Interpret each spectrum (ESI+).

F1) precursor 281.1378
mass=69.0340, height=20; mass=109.0650, height=23
mass=119.0856, height=37 C9H11+ loss of C6H10O5; mass=131.0855, height=27 C10H11+ loss of C5H10O5
mass=133.1010, height=23; mass=139.0389, height=20
mass=143.0854, height=28 C11H11+ loss of C4H10O5; mass=145.1010, height=19
mass=147.0804, height=22 C10H11O+ loss of C5H10O4; mass=157.1009, height=37 C12H13+ loss of C3H8O5
mass=159.0802, height=100 C11H11O+ loss of C4H10O4; mass=161.0960, height=50 C11H13O+ loss of C4H8O4
mass=161.1321, height=23; mass=163.0752, height=23
mass=171.1167, height=40 C13H15+ loss of C2H6O5; mass=175.1116, height=45 C12H15O+ loss of C3H6O4
mass=177.0909, height=32 C11H13O2+ loss of C4H8O3; mass=185.0958, height=20 C13H13O+ loss of C2H8O4
mass=187.0750, height=33 C12H11O2+ loss of C3H10O3; mass=189.0910, height=21
mass=189.1272, height=40 C13H17O+ loss of C2H4O4; mass=199.1116, height=60 C14H15O+ loss of CH6O4
mass=203.1064, height=32 C13H15O2+ loss of C2H6O3; mass=217.1221, height=63 C14H17O2+ loss of CH2O2 + H2O
mass=227.1066, height=20 C15H15O2+ loss of 3 H2O; mass=245.1170, height=63 C15H17O3+ loss of 2 H2O
mass=263.1275, height=21 C15H19O4+ loss of H2O; mass=281.1416, height=53 C15H21O5+ precursor
Interpretation: C15H20O5, [M+H]+: Artemisitene or an isomer (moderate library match). C=C1C(=O)OC2OC3(C)CCC4C(C)CCC1C24OO3. (Lipids and lipid-like molecules > Prenol lipids). Retention time: 1.3 min.

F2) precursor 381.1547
mass=69.0340, height=26 C4H5O+; mass=79.0548, height=29 C6H7+
mass=83.0496, height=27 C5H7O+; mass=95.0497, height=70 C6H7O+
mass=97.0651, height=52 C6H9O+; mass=107.0859, height=26 C8H11+
mass=109.0651, height=100 C7H9O+; mass=111.0444, height=35 C6H7O2+
mass=121.0651, height=29 C8H9O+; mass=121.1014, height=24
mass=123.0445, height=33 C7H7O2+; mass=125.0596, height=39 C7H9O2+
mass=131.0856, height=25 C10H11+; mass=135.0808, height=55 C9H11O+
mass=137.0596, height=49 C8H9O2+; mass=147.0805, height=54 C10H11O+
mass=149.0595, height=25 C9H9O2+; mass=149.0960, height=42 C10H13O+
mass=159.0804, height=36 C11H11O+; mass=163.0755, height=61 C10H11O2+
mass=175.0747, height=30 C11H11O2+; mass=177.0911, height=30
mass=185.0969, height=31 C13H13O+ loss of C6H12O7; mass=191.0697, height=31
mass=193.0854, height=39 C11H13O3+ loss of C8H12O5; mass=213.0908, height=32 C14H13O2+ loss of C5H12O6
mass=231.1015, height=29; mass=253.1222, height=41
Interpretation: Level 3: C19H24O8 | [M+H]+ | Pretoxin or isomer | C=C(C)C1C2OC(=O)C1C1(O)C3OC3C3(CC(C(C)O)C(=O)O3)C1(C)C2O. Compound class: Organoheterocyclic compounds / Lactones. Retention time: 2.1 min.

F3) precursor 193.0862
mass=91.0547, height=4 C7H7+ benzyl/tropylium; mass=147.0806, height=27 C10H11O+ loss of CH2O2
mass=175.0756, height=100 C11H11O2+ loss of H2O; mass=176.0789, height=6
mass=193.0862, height=16 C11H13O3+ precursor
Interpretation: C11H12O3, seen as [M+H]+. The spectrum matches 5-Methylmellein, Cc1ccc(O)c2c1CC(C)OC2=O (MSI level 2). Compound class: Organoheterocyclic compounds > Benzopyrans. Retention time: 2.6 min.

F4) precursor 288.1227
mass=91.0546, height=32 C7H7+ benzyl/tropylium; mass=125.0233, height=100 C6H5O3+ (*c1cc(OC)cc(=O)o1)
mass=131.0489, height=5; mass=154.0496, height=8 C7H8NO3+ loss of C9H10O
mass=155.0576, height=51 C7H9NO3+•; mass=163.0750, height=3
mass=168.0652, height=4; mass=185.0959, height=39 C13H13O+ loss of C3H5NO3
mass=200.1069, height=6 C13H14NO+ loss of C3H4O3; mass=229.0857, height=11 C14H13O3+ (*C(Cc1ccccc1)c1cc(OC)cc(=O)o1)
mass=246.1121, height=35 C14H16NO3+ loss of C2H2O; mass=259.0604, height=4
Interpretation: C16H17NO4, seen as [M+H]+. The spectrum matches Pyrophen, COc1cc(C(Cc2ccccc2)NC(C)=O)oc(=O)c1 (MSI level 2). Belongs to Phenylpropanoids and polyketides > Kavalactones. Retention time: 2.8 min.

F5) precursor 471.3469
mass=81.0703, height=15; mass=95.0858, height=26 C7H11+
mass=105.0698, height=9 C8H9+; mass=107.0857, height=24 C8H11+
mass=109.1016, height=17 C8H13+; mass=119.0856, height=25 C9H11+
mass=121.1011, height=25; mass=133.1011, height=19
mass=135.1169, height=15 C10H15+; mass=145.1010, height=19
mass=147.1167, height=19 C11H15+; mass=149.1326, height=13 C11H17+
mass=159.1169, height=20; mass=161.1323, height=22 C12H17+
mass=163.1482, height=16 C12H19+; mass=173.1325, height=18 C13H17+
mass=175.1477, height=30 C13H19+; mass=177.1635, height=38 C13H21+
mass=187.1481, height=25 C14H19+; mass=189.1635, height=30 C14H21+
mass=191.1794, height=9 C14H23+; mass=201.1636, height=45 C15H21+
mass=203.1791, height=13 C15H23+; mass=205.1585, height=100 C14H21O+
mass=206.1624, height=9; mass=215.1793, height=8
mass=219.1738, height=20; mass=407.3312, height=17 C29H43O+ loss of CH2O2 + H2O
Interpretation: arjunic acid, C30H48O5, [M+H-H2O]+, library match (level 2). SMILES CC1(C)CCC2(C(=O)O)CCC3(C)C(=CCC4C5(C)CC(O)C(O)C(C)(C)C5CCC43C)C2C1O. Class: Lipids and lipid-like molecules > Prenol lipids. Retention time: 3.9 min.

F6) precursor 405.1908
mass=69.0704, height=3 C5H9+; mass=107.0493, height=16 C7H7O+
mass=123.0440, height=8 C7H7O2+; mass=135.0802, height=5 C9H11O+
mass=145.1011, height=7; mass=155.0698, height=8 C8H11O3+ (*c1cc(OC)c(O)c(OC)c1)
mass=163.0751, height=15 C10H11O2+; mass=167.0700, height=100 C9H11O3+
mass=168.0736, height=5; mass=173.0958, height=13 C12H13O+
mass=181.0493, height=23 C9H9O4+; mass=181.0855, height=14 C10H13O3+
mass=183.0649, height=6 C9H11O4+; mass=189.0905, height=3 C12H13O2+
mass=191.1067, height=7 C12H15O2+; mass=195.1012, height=21 C11H15O3+
mass=201.0908, height=14 C13H13O2+; mass=219.1014, height=11 C13H15O3+ loss of C9H14O4
mass=233.1161, height=4; mass=251.1276, height=14 C14H19O4+ (*C1OC(c2cc(OC)c(O)c(OC)c2)C(C)C1C)
Interpretation: Putatively Fragransin B2 (C22H28O7, [M+H]+): COc1cc(C2OC(c3cc(OC)c(O)c(OC)c3)C(C)C2C)cc(OC)c1O. (Lignans, neolignans and related compounds > Furanoid lignans). Retention time: 4.0 min.

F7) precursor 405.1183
mass=157.1013, height=8; mass=212.1182, height=17
mass=329.0640, height=10; mass=341.0653, height=8 C18H13O7+ loss of C2H8O2
mass=343.0448, height=10 C17H11O8+ loss of C3H10O; mass=344.0872, height=9
mass=347.0759, height=42 C17H15O8+ loss of C3H6O; mass=357.0608, height=14 C18H13O8+ loss of C2H8O
mass=359.0764, height=25 C18H15O8+ loss of C2H6O; mass=363.1754, height=6
mass=372.0840, height=49 C19H16O8+•; mass=375.0706, height=100 C18H15O9+ loss of C2H6
mass=376.0728, height=6; mass=389.0863, height=22 C19H17O9+ loss of CH4
mass=390.0936, height=39 C19H18O9+•; mass=405.1181, height=63 C20H21O9+ precursor
Interpretation: C20H20O9, seen as [M+H]+. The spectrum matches 5,7-dihydroxy-3,6-dimethoxy-2-(3,4,5-trimethoxyphenyl)-4H-chromen-4-one, COc1cc(-c2oc3cc(O)c(OC)c(O)c3c(=O)c2OC)cc(OC)c1OC (MSI level 2). Compound class: Flavonoids. Retention time: 4.3 min.

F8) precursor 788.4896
mass=381.2475, height=4; mass=461.3101, height=5
mass=507.3168, height=5; mass=520.3479, height=4
mass=574.3235, height=7; mass=575.3490, height=8 C35H47N2O5+
mass=603.3512, height=4; mass=605.4001, height=6 C29H54N6NaO6+ loss of C9H13NO3
mass=646.3804, height=7; mass=647.4046, height=6
mass=659.4056, height=5; mass=675.4076, height=5
mass=688.4365, height=51 C33H59N7NaO7+ loss of C5H8O2; mass=689.4365, height=9
mass=716.4312, height=96 C34H59N7NaO8+ loss of C4H8O; mass=717.4313, height=17
mass=742.4762, height=4; mass=760.4940, height=32 C37H67N7NaO8+ loss of CO
mass=761.4942, height=4; mass=770.4787, height=14 C38H65N7NaO8+ loss of H2O
mass=788.4882, height=100 C38H67N7NaO9+ precursor
Interpretation: Formula C38H67N7O9, ion [M+Na]+. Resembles Comptonellin D (C=CC(C)CC1NC(=O)C(CC(C)CO)N(C)C(=O)C(C)N(C)C(=O)C(C(C)CC)NC(=O)C(C(O)C(C)C)NC(=O)C(C)N(C)C(=O)C(C)N(C)C1=O) but not peak for peak; possibly an isomer. Retention time: 4.4 min.

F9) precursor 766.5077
mass=58.0658, height=58; mass=85.0651, height=5
mass=86.0604, height=40; mass=86.0968, height=16
mass=98.0967, height=42 C6H12N+; mass=104.0711, height=4 C4H10NO2+
mass=114.0551, height=100 C5H8NO2+; mass=116.1070, height=15 C6H14NO+
mass=117.1023, height=14 C5H13N2O+; mass=126.0910, height=7 C7H12NO+
mass=127.0866, height=4 C6H11N2O+; mass=144.1018, height=36 C7H14NO2+
mass=171.1125, height=8 C8H15N2O2+; mass=172.0966, height=13 C8H14NO3+
mass=183.1492, height=4; mass=187.1441, height=7 C9H19N2O2+
mass=197.1282, height=20 C10H17N2O2+; mass=199.1437, height=4 C10H19N2O2+
mass=211.1440, height=44 C11H19N2O2+; mass=215.1389, height=8 C10H19N2O3+
mass=229.1540, height=5 C11H21N2O3+; mass=269.1865, height=9 C14H25N2O3+
mass=310.2123, height=6 C16H28N3O3+; mass=323.1960, height=4 C17H27N2O4+
mass=341.2184, height=4; mass=354.2392, height=6
mass=395.2639, height=4 C19H39O8+; mass=413.2748, height=4
Interpretation: Level 3: C38H67N7O9 | [M+H]+ | Comptonellin D or isomer | C=CC(C)CC1NC(=O)C(CC(C)CO)N(C)C(=O)C(C)N(C)C(=O)C(C(C)CC)NC(=O)C(C(O)C(C)C)NC(=O)C(C)N(C)C(=O)C(C)N(C)C1=O. Retention time: 4.4 min.

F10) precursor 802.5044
mass=475.3257, height=6; mass=521.3317, height=5 C25H46N4NaO6+
mass=534.3612, height=4; mass=588.3380, height=6
mass=589.3641, height=6 C36H49N2O5+; mass=619.4186, height=4
mass=660.3985, height=5; mass=661.4224, height=7
mass=686.4600, height=4; mass=702.4505, height=46 C34H61N7NaO7+ loss of C5H8O2
mass=703.4553, height=9; mass=730.4456, height=83 C35H61N7NaO8+ loss of C4H8O
mass=731.4517, height=14; mass=756.5029, height=4
mass=774.5085, height=30 C38H69N7NaO8+ loss of CO; mass=775.5118, height=6
mass=784.4918, height=14; mass=802.5036, height=100 C39H69N7NaO9+ precursor
Interpretation: Level 3: C39H69N7O9 | [M+Na]+ | Comptonellin E or isomer | C=CC(C)CC1NC(=O)C(CC(C)C(C)O)N(C)C(=O)C(C)N(C)C(=O)C(C(C)CC)NC(=O)C(C(O)C(C)C)NC(=O)C(C)N(C)C(=O)C(C)N(C)C1=O. Retention time: 4.5 min.

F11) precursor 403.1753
mass=105.0701, height=17 C8H9+; mass=133.0647, height=17
mass=137.0596, height=7 C8H9O2+; mass=150.0674, height=5
mass=165.0909, height=22 C10H13O2+; mass=181.0493, height=13
mass=181.0855, height=6; mass=193.0858, height=100 C11H13O3+
mass=194.0913, height=6; mass=210.0884, height=4
Interpretation: C22H26O7, [M+H]+: 4-(4-hydroxy-2-methoxy-3,5,6-trimethylbenzoyl)oxy-2-methoxy-3,5,6-trimethylbenzoic acid or an isomer (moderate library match). COc1c(C)c(O)c(C)c(C)c1C(=O)Oc1c(C)c(C)c(C(=O)O)c(OC)c1C. Belongs to Phenylpropanoids and polyketides > Depsides and depsidones. Retention time: 4.8 min.

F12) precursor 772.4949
mass=365.2531, height=3; mass=445.3136, height=6
mass=491.3218, height=4; mass=504.3539, height=4
mass=558.3241, height=5; mass=559.3581, height=6 C27H48N6NaO5+
mass=587.3518, height=6 C28H48N6NaO6+ loss of C10H19NO2; mass=589.4005, height=5
mass=630.3834, height=5; mass=631.4173, height=6
mass=656.4470, height=3; mass=659.4153, height=3
mass=672.4419, height=57 C33H59N7NaO6+ loss of C5H8O2; mass=673.4433, height=8
mass=700.4370, height=95 C34H59N7NaO7+ loss of C4H8O; mass=701.4374, height=13
mass=726.4893, height=3 C37H65N7NaO6+ loss of CH2O2; mass=744.4995, height=32 C37H67N7NaO7+ loss of CO
mass=745.5036, height=6; mass=754.4820, height=12 C38H65N7NaO7+ loss of H2O
mass=772.4944, height=100 C38H67N7NaO8+ precursor
Interpretation: Tentative: Comptonellin A (C38H67N7O8, [M+Na]+), C=CC(C)CC1NC(=O)C(CC(C)C)N(C)C(=O)C(C)N(C)C(=O)C(C(C)CC)NC(=O)C(C(O)C(C)C)NC(=O)C(C)N(C)C(=O)C(C)N(C)C1=O, or a close isomer. Retention time: 5.5 min.

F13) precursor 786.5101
mass=184.0731, height=7; mass=335.2051, height=7
mass=379.2659, height=3 C15H35N6O5+; mass=459.3303, height=7
mass=505.3353, height=7; mass=518.3707, height=6
mass=572.3401, height=10; mass=573.3604, height=9
mass=601.3672, height=4 C29H50N6NaO6+ loss of C10H19NO2; mass=603.4176, height=4
mass=644.4006, height=3; mass=645.4211, height=3
mass=657.4267, height=3; mass=686.4559, height=61 C34H61N7NaO6+ loss of C5H8O2
mass=687.4597, height=40; mass=714.4512, height=100 C35H61N7NaO7+ loss of C4H8O
mass=715.4543, height=72; mass=716.4521, height=8
mass=740.5012, height=4; mass=758.5138, height=37 C38H69N7NaO7+ loss of CO
mass=759.5206, height=21; mass=768.5019, height=12 C39H67N7NaO7+ loss of H2O
mass=769.5010, height=13; mass=786.5085, height=86 C39H69N7NaO8+ precursor
Interpretation: Level 3: C39H69N7O8 | [M+Na]+ | Comptonellin C or isomer | C=CC(C)CC1NC(=O)C(CC(C)CC)N(C)C(=O)C(C)N(C)C(=O)C(C(C)CC)NC(=O)C(C(O)C(C)C)NC(=O)C(C)N(C)C(=O)C(C)N(C)C1=O. Retention time: 5.8 min.

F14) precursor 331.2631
mass=67.0547, height=8 C5H7+; mass=69.0705, height=5 C5H9+
mass=81.0703, height=38 C6H9+; mass=93.0701, height=14 C7H9+
mass=95.0858, height=47 C7H11+; mass=97.1017, height=3
mass=105.0701, height=15 C8H9+; mass=107.0859, height=17 C8H11+
mass=109.1013, height=34 C8H13+; mass=119.0857, height=17 C9H11+
mass=121.1012, height=26; mass=123.1167, height=20 C9H15+
mass=133.1013, height=13; mass=135.1167, height=32 C10H15+ loss of C12H20O2
mass=137.1318, height=4 C10H17+ loss of C12H18O2; mass=147.1166, height=19 C11H15+ loss of C11H20O2
mass=149.1322, height=22 C11H17+ loss of C11H18O2; mass=159.1175, height=3
mass=161.1324, height=46 C12H17+ loss of C10H18O2; mass=163.1486, height=16 C12H19+ loss of C10H16O2
mass=175.1477, height=36 C13H19+ loss of C9H16O2; mass=177.1637, height=4
mass=187.1485, height=4; mass=189.1635, height=59 C14H21+ loss of C8H14O2
mass=201.1637, height=11 C15H21+ loss of C7H14O2; mass=215.1791, height=21 C16H23+ loss of C6H12O2
mass=271.2416, height=100 C20H31+ loss of C2H4O2; mass=272.2451, height=4
Interpretation: Formula C22H34O2 ([M+H]+), rings plus double bonds: 6. No structure assigned. Retention time: 6.3 min.

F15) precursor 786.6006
mass=60.0815, height=4; mass=86.0969, height=14 C5H12N+
mass=89.0601, height=4; mass=124.9999, height=5 C2H6O4P+
mass=184.0734, height=100 C5H15NO4P+; mass=311.2943, height=18 C20H39O2+
Interpretation: Lipid: PC 36:2 (C44H84NO8P, [M+H]+). Retention time: 8.3 min.

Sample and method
Organism: Euphorbiaceae
Mass spectrometer: Q-Exactive Plus
Preparation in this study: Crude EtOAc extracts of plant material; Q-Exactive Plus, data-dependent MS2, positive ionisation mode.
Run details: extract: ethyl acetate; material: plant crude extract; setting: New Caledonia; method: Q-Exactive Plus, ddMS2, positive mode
Study: New Caledonian Euphorbiaceae part1
